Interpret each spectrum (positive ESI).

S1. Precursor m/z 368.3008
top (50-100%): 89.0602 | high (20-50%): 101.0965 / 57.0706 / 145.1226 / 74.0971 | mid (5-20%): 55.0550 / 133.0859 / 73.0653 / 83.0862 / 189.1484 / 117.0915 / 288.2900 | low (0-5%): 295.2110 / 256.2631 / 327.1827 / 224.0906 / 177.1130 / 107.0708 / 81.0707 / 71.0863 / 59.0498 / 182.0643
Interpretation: Composition C18H42NO6+; not identified further. Likely class: Organooxygen compounds. It comes off at 9.2 min.
Peak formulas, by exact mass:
55.0550 C4H7+
57.0706 C4H9+
73.0653 C4H9O+
83.0862 C6H11+
89.0602 C4H9O2+
101.0965 C6H13O+
117.0915 C6H13O2+
133.0859 C6H13O3+
145.1226 C8H17O2+
189.1484 C10H21O3+ (loss of C8H21NO3)
288.2900 C17H38NO2+ (loss of CH4O4)

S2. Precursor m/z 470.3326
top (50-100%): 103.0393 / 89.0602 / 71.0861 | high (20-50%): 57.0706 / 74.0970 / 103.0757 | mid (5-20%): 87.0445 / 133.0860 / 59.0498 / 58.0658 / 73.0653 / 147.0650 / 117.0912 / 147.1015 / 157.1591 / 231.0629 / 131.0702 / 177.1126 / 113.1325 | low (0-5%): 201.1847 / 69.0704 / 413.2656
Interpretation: Composition C22H48NO9+; not identified further. It comes off at 9.2 min.
Peak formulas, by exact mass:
57.0706 C4H9+
59.0498 C3H7O+
71.0861 C5H11+
73.0653 C4H9O+
87.0445 C4H7O2+
89.0602 C4H9O2+
103.0393 C4H7O3+
103.0757 C5H11O2+
113.1325 C8H17+
117.0912 C6H13O2+
131.0702 C6H11O3+
133.0860 C6H13O3+
147.0650 C6H11O4+
147.1015 C7H15O3+
157.1591 C10H21O+
177.1126 C8H17O4+
201.1847 C12H25O2+

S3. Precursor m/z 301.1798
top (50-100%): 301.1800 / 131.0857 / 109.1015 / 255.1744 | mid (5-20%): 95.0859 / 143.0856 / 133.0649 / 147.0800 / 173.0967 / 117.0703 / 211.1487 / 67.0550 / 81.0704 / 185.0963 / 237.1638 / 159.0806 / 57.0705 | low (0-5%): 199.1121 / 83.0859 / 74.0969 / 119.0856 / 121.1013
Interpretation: Likely formula C19H24O3 ([M+H]+, ion C19H25O3+). Likely class: Prenol lipids. It comes off at 9.2 min.
Peak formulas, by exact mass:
57.0705 C4H9+
67.0550 C5H7+
81.0704 C6H9+
83.0859 C6H11+
95.0859 C7H11+
109.1015 C8H13+ (loss of C11H12O3)
117.0703 C9H9+ (loss of C10H16O3)
131.0857 C10H11+ (loss of C9H14O3)
133.0649 C9H9O+ (loss of C10H16O2)
143.0856 C11H11+ (loss of C8H14O3)
147.0800 C10H11O+ (loss of C9H14O2)
159.0806 C11H11O+ (loss of C8H14O2)
173.0967 C12H13O+ (loss of C7H12O2)
185.0963 C13H13O+ (loss of C6H12O2)
199.1121 C14H15O+ (loss of C5H10O2)
211.1487 C16H19+ (loss of C3H6O3)
237.1638 C18H21+ (loss of CH2O2 + H2O)
255.1744 C18H23O+ (loss of CH2O2)
301.1800 C19H25O3+ precursor
Possible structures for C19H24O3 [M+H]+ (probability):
Angustanoic acid G, CC(=O)c1ccc2c(c1)CCC1C(C)(C(=O)O)CCCC21C (0.49)
none of these (0.51)

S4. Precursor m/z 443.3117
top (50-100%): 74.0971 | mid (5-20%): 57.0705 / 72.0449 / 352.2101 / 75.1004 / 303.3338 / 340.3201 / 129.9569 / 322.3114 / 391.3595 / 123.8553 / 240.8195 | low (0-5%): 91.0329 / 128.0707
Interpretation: Composition C23H43N2O6+; not identified further. Another ion of the same compound would help confirm this. It comes off at 9.1 min.
Peak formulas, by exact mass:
57.0705 C4H9+
72.0449 C3H6NO+
74.0971 C4H12N+
128.0707 C6H10NO2+
322.3114 C21H40NO+ (loss of C2H3NO5)

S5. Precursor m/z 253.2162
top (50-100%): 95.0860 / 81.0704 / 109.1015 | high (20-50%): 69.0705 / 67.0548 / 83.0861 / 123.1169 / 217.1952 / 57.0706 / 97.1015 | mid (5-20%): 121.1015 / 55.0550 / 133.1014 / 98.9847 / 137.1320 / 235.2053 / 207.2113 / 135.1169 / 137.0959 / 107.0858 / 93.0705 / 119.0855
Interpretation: Composition C16H29O2+; not identified further. Likely class: Fatty Acyls. It comes off at 9.2 min.
Peak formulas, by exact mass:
55.0550 C4H7+ (loss of C12H22O2)
57.0706 C4H9+ (loss of C12H20O2)
67.0548 C5H7+ (loss of C11H22O2)
69.0705 C5H9+ (loss of C11H20O2)
81.0704 C6H9+ (loss of C10H20O2)
83.0861 C6H11+ (loss of C10H18O2)
93.0705 C7H9+ (loss of C9H20O2)
95.0860 C7H11+ (loss of C9H18O2)
97.1015 C7H13+ (loss of C9H16O2)
107.0858 C8H11+ (loss of C8H18O2)
109.1015 C8H13+ (loss of C8H16O2)
119.0855 C9H11+ (loss of C7H18O2)
121.1015 C9H13+ (loss of C7H16O2)
123.1169 C9H15+ (loss of C7H14O2)
133.1014 C10H13+ (loss of C6H16O2)
135.1169 C10H15+ (loss of C6H14O2)
137.0959 C9H13O+ (loss of C7H16O)
137.1320 C10H17+ (loss of C6H12O2)
207.2113 C15H27+ (loss of CH2O2)
217.1952 C16H25+ (loss of 2 H2O)

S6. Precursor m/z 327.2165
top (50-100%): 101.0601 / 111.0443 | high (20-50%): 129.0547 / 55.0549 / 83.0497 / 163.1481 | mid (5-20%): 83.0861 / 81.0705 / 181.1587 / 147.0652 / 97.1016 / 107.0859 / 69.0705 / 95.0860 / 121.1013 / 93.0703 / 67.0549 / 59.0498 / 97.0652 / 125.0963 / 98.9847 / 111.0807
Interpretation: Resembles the [M+H-H2O]+ spectrum of 3-hydroxylauroyl glutamic acid (CCCCCCCCCC(O)CC(=O)NC(CCC(=O)O)C(=O)O, m/z 328.2118); the precursor differs by +CH -N. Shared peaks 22, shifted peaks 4. That gives C18H31O5+. Treat the relationship as a lead only. It comes off at 9.2 min.
Peak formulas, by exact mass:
55.0549 C4H7+
59.0498 C3H7O+
67.0549 C5H7+
69.0705 C5H9+
81.0705 C6H9+
83.0497 C5H7O+
83.0861 C6H11+
93.0703 C7H9+
95.0860 C7H11+
97.0652 C6H9O+
97.1016 C7H13+
101.0601 C5H9O2+
107.0859 C8H11+
111.0807 C7H11O+
121.1013 C9H13+
129.0547 C6H9O3+ (loss of C12H22O2)
147.0652 C6H11O4+ (loss of C12H20O)
163.1481 C12H19+ (loss of C6H12O5)
181.1587 C12H21O+ (loss of C6H10O4)

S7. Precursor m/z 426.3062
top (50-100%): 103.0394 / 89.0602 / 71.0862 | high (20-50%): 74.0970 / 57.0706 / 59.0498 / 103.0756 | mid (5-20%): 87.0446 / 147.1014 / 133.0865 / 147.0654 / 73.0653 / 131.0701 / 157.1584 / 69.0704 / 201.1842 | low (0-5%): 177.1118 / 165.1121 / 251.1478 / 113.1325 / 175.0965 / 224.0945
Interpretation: Composition C20H44NO8+; not identified further. It comes off at 9.2 min.
Peak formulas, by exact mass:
57.0706 C4H9+
59.0498 C3H7O+
69.0704 C5H9+
71.0862 C5H11+
73.0653 C4H9O+
87.0446 C4H7O2+
89.0602 C4H9O2+
103.0394 C4H7O3+
103.0756 C5H11O2+
131.0701 C6H11O3+
133.0865 C6H13O3+
147.0654 C6H11O4+
147.1014 C7H15O3+
157.1584 C10H21O+
177.1118 C8H17O4+

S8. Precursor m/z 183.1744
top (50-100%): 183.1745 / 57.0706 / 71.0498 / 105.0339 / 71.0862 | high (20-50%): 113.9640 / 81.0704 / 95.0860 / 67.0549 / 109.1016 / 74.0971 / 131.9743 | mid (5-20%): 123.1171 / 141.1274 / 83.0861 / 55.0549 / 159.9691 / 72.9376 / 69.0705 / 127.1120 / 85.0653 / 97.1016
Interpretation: Composition C12H23O+; not identified further. It comes off at 9.1 min.
Peak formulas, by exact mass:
55.0549 C4H7+ (loss of C8H16O)
57.0706 C4H9+ (loss of C8H14O)
67.0549 C5H7+ (loss of C7H16O)
69.0705 C5H9+ (loss of C7H14O)
71.0498 C4H7O+ (loss of C8H16)
71.0862 C5H11+ (loss of C7H12O)
81.0704 C6H9+ (loss of C6H14O)
83.0861 C6H11+ (loss of C6H12O)
85.0653 C5H9O+ (loss of C7H14)
95.0860 C7H11+ (loss of C5H12O)
97.1016 C7H13+ (loss of C5H10O)
109.1016 C8H13+ (loss of C4H10O)
123.1171 C9H15+ (loss of C3H8O)
127.1120 C8H15O+ (loss of C4H8)
141.1274 C9H17O+ (loss of C3H6)
183.1745 C12H23O+ precursor

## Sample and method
Acquired on: Q Exactive HF
Preparation in this study: Culture supernatant extracted by solid phase extraction (PPL); untargeted LC-MS/MS on Q Exactive HF.
Extract: solid phase extraction (PPL)
Run type: medium control
Title: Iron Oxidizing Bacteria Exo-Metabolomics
